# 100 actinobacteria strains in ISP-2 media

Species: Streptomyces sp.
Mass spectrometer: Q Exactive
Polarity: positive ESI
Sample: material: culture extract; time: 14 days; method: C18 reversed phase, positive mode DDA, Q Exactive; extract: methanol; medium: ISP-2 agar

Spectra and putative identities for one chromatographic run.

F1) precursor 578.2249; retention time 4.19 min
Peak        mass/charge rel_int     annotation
1           158.092     30.30       C6H12N3O2+
2           174.063     4.57
3           205.097     4.47        C11H13N2O2+
4           210.087     32.71       C9H12N3O3+
5           211.095     7.61
6           228.098     38.92       C9H14N3O4+
7           229.106     6.02        C11H17O5+
8           300.134     5.96        C16H18N3O3+
9           330.145     8.56        C17H20N3O4+
10          346.140     52.44       C17H20N3O5+
11          347.143     5.80
12          356.124     6.52        C18H18N3O5+
13          374.134     33.72       C18H20N3O6+
14          375.137     4.94
15          392.144     6.24        C18H22N3O7+ loss of C11H10N2O
16          560.214     28.22       C29H30N5O7+ loss of H2O
17          561.216     5.48
18          578.224     100.00      precursor
ID: Ion C29H32N5O8+, likely [M+H]+ of C29H31N5O8; structure open. Class: Carboxylic acids and derivatives.

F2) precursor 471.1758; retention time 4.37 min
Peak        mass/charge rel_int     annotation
1           130.065     37.89       C9H8N+
2           148.060     24.78       C5H10NO4+
3           159.092     78.32       C10H11N2+
4           185.071     28.93       C11H9N2O+
5           187.087     13.12       C11H11N2O+
6           188.071     100.00      C11H10NO2+
7           205.097     12.83       C11H13N2O2+
8           231.076     75.24       C12H11N2O3+
9           253.097     40.31       C15H13N2O2+
10          271.108     17.47       C15H15N2O3+
11          289.118     71.97       C15H17N2O4+ loss of C9H10O4
12          299.103     16.70       C16H15N2O4+ loss of C8H12O4
13          317.113     21.81       C16H17N2O5+ loss of C8H10O3
14          335.124     51.32       C16H19N2O6+ loss of C8H8O2
15          389.149     16.72       C23H21N2O4+ loss of CH6O4
16          407.160     17.19       C23H23N2O5+ loss of CH2O2 + H2O
17          435.155     54.10       C24H23N2O6+ loss of 2 H2O
18          453.165     13.22       C24H25N2O7+ loss of H2O
ID: Ion C24H27N2O8+, likely [M+H]+ of C24H26N2O8; structure open. Class: Carboxylic acids and derivatives.

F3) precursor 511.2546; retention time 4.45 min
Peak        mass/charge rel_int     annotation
1           130.065     5.64        C9H8N+
2           173.117     2.37
3           195.138     10.91       C12H19O2+
4           213.148     4.30        C12H21O3+
5           227.118     31.54       C14H15N2O+
6           229.155     13.46       C11H21N2O3+
7           255.113     100.00      C15H15N2O2+
8           256.116     7.67
9           277.216     2.66
10          283.108     33.91       C16H15N2O3+
11          284.111     2.77
12          380.160     2.70
ID: Ion C27H35N4O6+, likely [M+H]+ of C27H34N4O6; structure open.

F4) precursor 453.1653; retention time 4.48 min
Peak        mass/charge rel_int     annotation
1           130.065     52.20       C9H8N+
2           146.060     14.51       C9H8NO+
3           159.092     51.56       C10H11N2+
4           185.071     32.76       C11H9N2O+
5           188.071     88.13       C11H10NO2+
6           231.076     65.72       C12H11N2O3+
7           232.097     25.15       C13H14NO3+
8           253.097     33.62       C15H13N2O2+
9           271.108     32.76       C15H15N2O3+ loss of C9H10O4
10          289.118     100.00      C15H17N2O4+ loss of C9H8O3
11          290.121     13.21
12          299.102     13.59       C16H15N2O4+ loss of C8H10O3
13          317.114     24.16       C16H17N2O5+ loss of C8H8O2
14          335.123     19.69       C16H19N2O6+ loss of C8H6O
15          372.170     29.76
16          389.149     12.39       C23H21N2O4+ loss of CH2O2 + H2O
17          407.160     17.58       C23H23N2O5+ loss of CH2O2
18          435.155     24.29       C24H23N2O6+ loss of H2O
ID: The ion is C24H25N2O7+. Class: Carboxylic acids and derivatives.

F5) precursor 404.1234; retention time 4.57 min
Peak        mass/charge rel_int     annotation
1           118.065     3.46
2           130.065     11.36       C9H8N+
3           144.081     4.84        C10H10N+
4           146.060     28.05       C9H8NO+
5           169.076     3.65
6           185.071     3.10
7           188.070     100.00      C11H10NO2+
8           189.074     6.57
9           213.066     23.07       C12H9N2O2+ loss of C10H9NO3
10          217.061     26.32       C11H9N2O3+ loss of C11H9NO2
11          340.108     25.20       C21H14N3O2+ loss of CH2O2 + H2O
12          341.113     6.20
13          342.123     53.03       C21H16N3O2+ loss of CH2O3
14          343.127     6.46
15          358.118     4.15        C21H16N3O3+ loss of CH2O2
16          368.103     11.30       C22H14N3O3+ loss of 2 H2O
17          386.113     50.44       C22H16N3O4+ loss of H2O
18          387.116     7.66
ID: Ion C22H18N3O5+, likely [M+H]+ of C22H17N3O5; structure open.

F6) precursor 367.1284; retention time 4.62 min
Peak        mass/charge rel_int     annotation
1           130.065     100.00      C9H8N+
2           131.068     3.53
3           157.076     2.18
4           159.092     14.59       C10H11N2+
5           175.086     3.58
6           185.071     22.03       C11H9N2O+ loss of C9H10O4
7           188.071     3.67
8           203.081     4.88        C11H11N2O2+ loss of C9H8O3
9           231.076     2.00
10          275.118     3.42
11          303.113     8.89        C19H15N2O2+ loss of CH2O2 + H2O
12          321.123     6.28        C19H17N2O3+ loss of CH2O2
ID: Ion C20H19N2O5+, likely [M+H]+ of C20H18N2O5; structure open.

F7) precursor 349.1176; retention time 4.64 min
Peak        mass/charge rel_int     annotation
1           130.065     20.23       C9H8N+
2           142.065     8.51        C10H8N+
3           144.044     4.96        C9H6NO+
4           157.076     5.53        C10H9N2+ loss of C10H8O4
5           159.092     100.00      C10H11N2+ loss of C10H6O4
6           160.095     5.23
7           185.071     6.35        C11H9N2O+ loss of C9H8O3
8           203.081     30.47       C11H11N2O2+ loss of C9H6O2
9           257.107     6.52        C18H13N2+ loss of C2H4O4
10          275.118     37.38       C18H15N2O+ loss of C2H2O3
11          276.121     3.12
12          277.133     2.72
13          285.102     8.43        C19H13N2O+ loss of CH2O2 + H2O
14          287.118     3.74
15          303.113     85.25       C19H15N2O2+ loss of CH2O2
16          304.116     9.61
17          313.097     2.51
18          331.108     3.99
ID: Ion C20H17N2O4+, likely [M+H]+ of C20H16N2O4; structure open.

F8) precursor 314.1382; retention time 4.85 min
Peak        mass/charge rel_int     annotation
1           120.081     100.00      C8H10N+ loss of C10H10O4
2           121.084     4.45
3           166.086     30.76       C9H12NO2+ loss of C9H8O2
4           268.133     22.86       C17H18NO2+ loss of CH2O2
5           269.137     2.28
ID: The ion is C18H20NO4+. Class: Carboxylic acids and derivatives.

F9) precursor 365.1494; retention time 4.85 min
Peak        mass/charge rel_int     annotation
1           118.041     24.26       C8H6O+•
2           130.065     37.94       C9H8N+
3           135.080     16.83       C9H11O+
4           144.044     10.02       C9H6NO+
5           151.075     25.15       C9H11O2+
6           159.092     37.77       C10H11N2+
7           188.070     19.62       C11H10NO2+ loss of C10H11NO2
8           206.096     10.24       C15H12N+ loss of C6H9NO4
9           231.076     15.33       C12H11N2O3+ loss of C9H10O
10          232.112     10.44       C17H14N+ loss of C4H7NO4
11          244.112     16.97       C18H14N+ loss of C3H7NO4
12          259.123     14.50       C18H15N2+ loss of C3H6O4
13          287.118     39.26       C19H15N2O+ loss of C2H6O3
14          291.112     16.05       C18H15N2O2+ loss of C3H6O2
15          305.128     100.00      C19H17N2O2+ loss of C2H4O2
16          319.144     19.10       C20H19N2O2+ loss of CH2O2
17          333.123     65.33       C20H17N2O3+ loss of CH4O
18          365.149     9.83        precursor
ID: Ion C21H21N2O4+, likely [M+H]+ of C21H20N2O4; structure open.

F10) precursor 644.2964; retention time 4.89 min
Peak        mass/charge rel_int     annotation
1           120.081     45.07       C8H10N+
2           166.086     42.99       C9H12NO2+
3           167.089     2.51
4           268.133     100.00      C17H18NO2+
5           269.137     9.95
6           296.128     8.84        C18H18NO3+
7           314.139     78.08       C18H20NO4+
8           315.142     9.77
ID: Ion C36H42N3O8+, likely [2M+NH4]+ of C18H19NO4; structure open. Class: Carboxylic acids and derivatives. Another ion of the same compound would help confirm this.

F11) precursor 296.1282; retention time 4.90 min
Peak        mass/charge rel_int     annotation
1           103.054     10.84       C8H7+ loss of C10H11NO3
2           105.070     2.97
3           120.081     100.00      C8H10N+ loss of C10H8O3
4           121.065     2.23
5           121.084     3.47
6           123.080     3.20
7           131.049     3.15
8           146.060     3.94
9           166.086     4.46        C9H12NO2+ loss of C9H6O
10          222.128     9.58        C16H16N+ loss of C2H2O3
11          250.123     10.27       C17H16NO+ loss of CH2O2
12          268.133     16.16       C17H18NO2+ loss of CO
13          296.128     7.75        precursor
ID: The ion is C18H18NO3+.

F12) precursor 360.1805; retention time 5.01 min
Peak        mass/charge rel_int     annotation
1           103.039     16.04       C4H7O3+
2           123.080     9.89        C8H11O+
3           214.086     8.87        C13H12NO2+ loss of C7H14O3
4           224.143     7.72        C16H18N+ loss of C4H8O5
5           254.154     19.37       C17H20NO+ loss of C3H6O4
6           258.149     29.39       C16H20NO2+ loss of C4H6O3
7           270.149     100.00      C17H20NO2+ loss of C3H6O3
8           271.152     7.40
9           282.149     99.41       C18H20NO2+ loss of C2H6O3
10          283.152     7.68
11          296.164     38.45       C19H22NO2+ loss of CH2O2 + H2O
12          300.159     93.70       C18H22NO3+ loss of C2H4O2
13          301.163     9.80
14          312.159     7.89        C19H22NO3+ loss of CH4O2
15          314.175     26.34       C19H24NO3+ loss of CH2O2
16          324.159     20.15       C20H22NO3+ loss of 2 H2O
17          342.170     13.11       C20H24NO4+ loss of H2O
18          360.180     44.73       precursor
ID: Ion C20H26NO5+, likely [M+H]+ of C20H25NO5; structure open.

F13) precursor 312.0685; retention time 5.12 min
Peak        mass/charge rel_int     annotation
1           109.101     0.63
2           111.080     0.54
3           120.081     7.84        C8H10N+ loss of C3H5NaO8
4           123.042     0.87
5           123.080     0.81
6           137.096     0.56
7           166.086     2.05        C9H12NO2+ loss of C2H3NaO6
8           181.083     0.86
9           266.063     17.24       C10H13NNaO6+ loss of CH2O2
10          267.067     0.79
11          294.058     21.98       C11H13NNaO7+ loss of H2O
12          295.062     1.91
13          312.069     100.00      precursor
ID: Formula only (level 4): C11H15NO8, [M+Na]+.

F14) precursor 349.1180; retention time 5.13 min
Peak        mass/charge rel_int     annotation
1           101.060     2.18
2           113.060     2.63
3           123.080     3.02
4           130.065     6.02        C9H8N+
5           132.081     41.09       C9H10N+
6           142.065     8.39        C10H8N+
7           159.092     100.00      C10H11N2+ loss of C10H6O4
8           160.095     6.95
9           169.086     3.43
10          185.071     3.14
11          203.081     23.28       C11H11N2O2+ loss of C9H6O2
12          218.045     7.16        C11H8NO4+ loss of C9H9N
13          275.118     5.08        C18H15N2O+ loss of C2H2O3
14          303.113     10.71       C19H15N2O2+ loss of CH2O2
15          331.108     2.14
ID: Ion C20H17N2O4+, likely [M+H]+ of C20H16N2O4; structure open.

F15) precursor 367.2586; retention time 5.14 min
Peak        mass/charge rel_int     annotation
1           123.117     11.87       C9H15+
2           129.102     5.28        C6H13N2O+
3           130.065     3.84
4           132.081     3.88
5           133.065     4.18        C9H9O+
6           151.112     2.46
7           155.081     56.05       C7H11N2O2+
8           159.092     9.36        C10H11N2+
9           160.095     3.45
10          181.133     17.11       C10H17N2O+ loss of C10H18O3
11          187.133     6.37        C10H19O3+ loss of C10H16N2O
12          203.081     6.36
13          279.207     10.78       C16H27N2O2+ loss of C4H8O2
14          305.128     2.57
15          321.254     22.92       C19H33N2O2+ loss of CH2O2
16          349.249     100.00      C20H33N2O3+ loss of H2O
17          350.252     11.17
18          367.259     28.39       precursor
ID: Ion C20H35N2O4+, likely [M+H]+ of C20H34N2O4; structure open.

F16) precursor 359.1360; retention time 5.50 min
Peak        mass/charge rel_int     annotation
1           111.080     0.57        C7H11O+
2           123.080     0.76        C8H11O+
3           173.057     3.03        C9H10NaO2+ loss of C11H10N2O
4           181.074     11.69       C10H10N2Na+ loss of C10H10O3
5           182.058     1.89        C10H9NNaO+ loss of C10H11NO2
6           182.077     0.91
7           210.053     2.89        C11H9NNaO2+ loss of C9H11NO
8           295.120     1.45        C19H16N2Na+ loss of CH2O2 + H2O
9           341.125     0.56        C20H18N2NaO2+ loss of H2O
10          359.137     100.00      precursor
ID: Ion C20H20N2NaO3+, likely [M+Na]+ of C20H20N2O3; structure open.
Structure candidates for C20H20N2O3 [M+Na]+, most likely first: Cc1cc(C)cc(C(=O)NC(Cc2c[nH]c3ccccc23)C(=O)O)c1: 21%; 3-(1H-indol-3-yl)-2-(3-phenylpropanoylamino)propanoic acid, O=C(CCc1ccccc1)NC(Cc1c[nH]c2ccccc12)C(=O)O: 12%; 2-[(4-ethylbenzoyl)amino]-3-(1H-indol-3-yl)propanoic acid, CCc1ccc(C(=O)NC(Cc2c[nH]c3ccccc23)C(=O)O)cc1 (in silico): 11%; Cc1ccc(C(=O)NC(Cc2c[nH]c3ccccc23)C(=O)O)cc1C: 7%; none of these: 49%

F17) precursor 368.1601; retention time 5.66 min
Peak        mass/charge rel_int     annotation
1           130.065     100.00      C9H8N+
2           131.068     4.30
3           159.092     26.00       C10H11N2+
4           170.060     3.41
5           187.086     9.66        C11H11N2O+ loss of C9H11NO3
6           188.071     61.18       C11H10NO2+ loss of C9H12N2O2
7           189.074     3.49
8           205.097     16.26       C11H13N2O2+ loss of C9H9NO2
9           259.123     6.59        C18H15N2+ loss of C2H7NO4
10          276.102     3.43
11          277.133     24.01       C18H17N2O+ loss of C2H5NO3
12          287.118     33.79       C19H15N2O+ loss of CH7NO3
13          288.121     3.70
14          305.128     84.52       C19H17N2O2+ loss of CH5NO2
15          306.132     8.53
16          333.123     45.97       C20H17N2O3+ loss of H2O + NH3
17          334.127     5.56
18          351.134     12.12       C20H19N2O4+ loss of NH3
ID: Ion C20H22N3O4+, likely [M+NH4]+ of C20H18N2O4; structure open. Class: Carboxylic acids and derivatives.
Structure candidates for C20H18N2O4 [M+NH4]+, most likely first: O=C(O)C(Cc1c[nH]c2ccccc12)NC(=O)C1COc2ccccc21: 7%; O=C(Cc1ccccc1)C(=O)NC(Cc1c[nH]c2ccccc12)C(=O)O (in silico): 4%; none of these: 89%

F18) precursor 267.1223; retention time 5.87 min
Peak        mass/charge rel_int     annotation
1           105.070     7.12        C8H9+ loss of C6H10O5
2           111.044     11.07       C6H7O2+ loss of C8H12O3
3           121.065     100.00      C8H9O+ loss of C6H10O4
4           122.068     4.44
5           123.080     3.69
6           129.055     11.60       C6H9O3+ loss of C8H10O2
7           147.065     12.37       C6H11O4+ loss of C8H8O
8           154.055     7.59
9           169.086     2.49
10          267.121     3.22        precursor
ID: The ion is C14H19O5+.

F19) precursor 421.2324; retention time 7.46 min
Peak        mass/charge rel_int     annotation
1           101.060     1.78        C5H9O2+
2           109.065     1.08
3           111.080     0.77
4           113.060     1.46
5           115.075     1.40
6           123.080     1.96        C8H11O+
7           146.982     20.90       C2H5NaO4P+
8           169.086     0.97
9           203.044     6.08        C6H13NaO4P+
10          221.055     7.39        C6H15NaO5P+
11          321.144     37.08       C12H27NaO6P+ loss of C6H12O
12          322.147     3.96
13          421.232     100.00      precursor
ID: Ion C18H39NaO7P+, likely [M+Na]+ of C18H39O7P; structure open. Class: Organic phosphoric acids and derivatives.
Structure candidates for C18H39O7P [M+Na]+, most likely first: Tri(butoxyethyl)phosphate, CCCCOCCOP(=O)(OCCOCCCC)OCCOCCCC: 17%; none of these: 83%

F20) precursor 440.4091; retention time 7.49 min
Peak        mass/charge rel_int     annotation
1           102.091     1.76
2           123.117     1.31
3           283.263     15.75       C18H35O2+ loss of C9H19NO
4           284.267     1.56
5           300.290     13.90       C18H38NO2+ loss of C9H16O
6           301.293     1.66
7           340.321     65.28       C21H42NO2+ loss of C6H12O
8           341.324     8.75
9           384.347     2.45
10          440.410     100.00      precursor
ID: Ion C27H54NO3+, likely [M+H]+ of C27H53NO3; structure open.
Structure candidates for C27H53NO3 [M+H]+, most likely first: CCCCCCCCCCCCCCCC(=O)OCCN1C(C)(C)CC(O)CC1(C)C (in silico): 20%; none of these: 80%

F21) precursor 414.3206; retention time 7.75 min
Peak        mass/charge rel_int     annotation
1           109.101     3.42
2           113.060     3.21
3           119.085     7.97        C9H11+
4           121.065     38.16       C8H9O+
5           123.080     4.49        C8H11O+
6           133.086     31.62
7           147.080     5.10        C10H11O+
8           165.091     53.86       C10H13O2+
9           177.112     7.40
10          183.102     6.02        C10H15O3+
11          209.078     3.92
12          209.117     18.99       C12H17O3+
13          227.127     3.82
14          247.205     2.86
15          255.120     3.00
16          271.154     100.00      C14H23O5+ loss of C9H21N
17          272.157     7.97
18          291.232     6.17
ID: Ion C23H44NO5+, likely [M+NH4]+ of C23H40O5; structure open.
Structure candidates for C23H40O5 [M+NH4]+, most likely first: CCCCCCC(C)(C)c1ccc(OCCOCCOCCOCCO)cc1: 8%; nonoxynol 4, CCCCCCCCCc1ccc(OCCOCCOCCOCCO)cc1: 6%; none of these: 86%

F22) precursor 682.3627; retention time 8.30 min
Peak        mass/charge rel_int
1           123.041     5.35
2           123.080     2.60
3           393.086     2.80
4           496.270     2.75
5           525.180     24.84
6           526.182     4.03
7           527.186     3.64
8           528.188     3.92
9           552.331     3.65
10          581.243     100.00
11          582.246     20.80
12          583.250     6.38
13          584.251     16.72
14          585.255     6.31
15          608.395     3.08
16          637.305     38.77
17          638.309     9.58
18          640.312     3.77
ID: Unknown.

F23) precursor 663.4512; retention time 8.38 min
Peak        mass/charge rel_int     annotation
1           123.042     5.53
2           123.080     3.02
3           137.057     3.71
4           181.083     3.30
5           195.099     2.13
6           197.078     3.07
7           255.120     2.55
8           439.203     13.38       C26H32O4P+
9           495.266     100.00      C30H40O4P+ loss of C12H24
10          496.268     13.54
11          523.472     23.00
12          551.328     48.10       C34H48O4P+ loss of C8H16
13          552.331     10.97
14          607.391     12.33       C38H56O4P+ loss of C4H8
ID: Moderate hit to Tris(2,4-di-tert-butylphenyl)phosphate, CC(C)(C)c1ccc(OP(=O)(Oc2ccc(C(C)(C)C)cc2C(C)(C)C)Oc2ccc(C(C)(C)C)cc2C(C)(C)C)c(C(C)(C)C)c1; C42H63O4P as [M+H]+. The formula is firmer than the structure. Belongs to Organic phosphoric acids and derivatives.

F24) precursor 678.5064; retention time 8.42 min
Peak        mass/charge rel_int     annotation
1           109.101     6.51        C8H13+
2           111.117     4.01        C8H15+
3           123.042     2.05
4           123.117     4.99        C9H15+
5           125.132     2.15
6           137.133     4.26        C10H17+
7           151.148     2.02
8           268.264     2.54
9           525.180     8.61
10          537.488     100.00      C34H65O4+ loss of C2H8NO4P
11          538.491     25.76
12          581.243     18.92
13          582.247     6.02
14          637.304     3.86
15          638.310     2.07
ID: PE 31:0, C36H72NO8P, [M+H]+; phosphatidylethanolamine by its class-specific fragments.

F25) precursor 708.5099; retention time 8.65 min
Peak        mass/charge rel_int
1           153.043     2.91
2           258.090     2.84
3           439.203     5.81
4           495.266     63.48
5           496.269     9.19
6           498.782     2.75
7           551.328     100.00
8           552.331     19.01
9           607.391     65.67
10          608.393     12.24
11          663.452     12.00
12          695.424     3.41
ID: Unknown.

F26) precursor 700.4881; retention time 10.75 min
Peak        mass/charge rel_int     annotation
1           120.966     45.21
2           123.042     3.67
3           145.998     3.23
4           164.008     100.00      C2H8NNaO4P+
5           205.035     2.43
6           401.206     4.54        C18H35NaO6P+
7           537.487     52.78
8           538.491     12.09
9           559.469     64.16       C34H64NaO4+ loss of C2H8NO4P
10          560.473     14.43
11          577.481     2.47
12          657.446     17.32       C34H67NaO8P+ loss of C2H5N
13          658.450     3.92
14          700.488     5.92        precursor
ID: Ion C36H72NNaO8P+, likely [M+Na]+ of C36H72NO8P; structure open.
